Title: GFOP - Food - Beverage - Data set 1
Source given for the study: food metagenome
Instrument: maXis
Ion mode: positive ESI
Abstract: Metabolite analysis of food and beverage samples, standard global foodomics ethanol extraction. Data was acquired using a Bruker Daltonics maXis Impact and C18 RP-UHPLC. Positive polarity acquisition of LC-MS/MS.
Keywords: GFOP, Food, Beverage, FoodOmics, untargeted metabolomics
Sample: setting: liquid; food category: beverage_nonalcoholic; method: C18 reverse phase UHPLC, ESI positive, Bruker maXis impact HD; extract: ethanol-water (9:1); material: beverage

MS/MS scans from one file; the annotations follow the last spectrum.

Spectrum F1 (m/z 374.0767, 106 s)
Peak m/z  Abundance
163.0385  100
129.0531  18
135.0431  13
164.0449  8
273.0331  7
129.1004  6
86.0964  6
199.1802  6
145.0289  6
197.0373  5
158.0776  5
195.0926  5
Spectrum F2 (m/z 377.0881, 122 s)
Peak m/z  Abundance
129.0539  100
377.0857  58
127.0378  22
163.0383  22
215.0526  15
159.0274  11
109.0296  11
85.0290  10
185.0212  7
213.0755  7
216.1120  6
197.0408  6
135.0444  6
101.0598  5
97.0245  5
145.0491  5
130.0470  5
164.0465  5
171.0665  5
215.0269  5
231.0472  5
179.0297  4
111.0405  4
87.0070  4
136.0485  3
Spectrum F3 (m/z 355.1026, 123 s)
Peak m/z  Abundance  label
163.0386  100  C9H7O3+
135.0437  13  C8H7O2+
145.0276  11  C9H5O2+
164.0422  8
117.0335  4  C8H5O+
136.0476  1
165.0432  1
Spectrum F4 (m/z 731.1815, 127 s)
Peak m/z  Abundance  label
377.0839  100
378.0885  18
163.0388  10  C9H7O3+
379.0899  3
215.0521  2
375.1289  2
359.0729  2
374.0785  2
585.1094  2
164.0429  2
185.0215  1
622.0311  1
197.0427  1
Spectrum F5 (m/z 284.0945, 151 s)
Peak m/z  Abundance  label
131.0487  100  C9H7O+
103.0540  22  C8H7+
163.0751  16  C10H11O2+
132.0522  9
104.0568  1
110.0719  1
164.0754  1

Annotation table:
F1 (374.0767): Unassigned.
F2 (377.0881): Unknown.
F3 (355.1026): C16H18O9, seen as [M+H]+. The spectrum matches Chlorogenic Acid, O=C(C=Cc1ccc(O)c(O)c1)OC1CC(O)(C(=O)O)CC(O)C1O (MSI level 2). Could also be Cryptochlorogenic acid (O=C(C=Cc1ccc(O)c(O)c1)OC1C(O)CC(O)(C(=O)O)CC1O).
F4 (731.1815): The ion is C32H36NaO18+. Class: Organooxygen compounds.
F5 (284.0945): The ion is C13H18NO4S+.
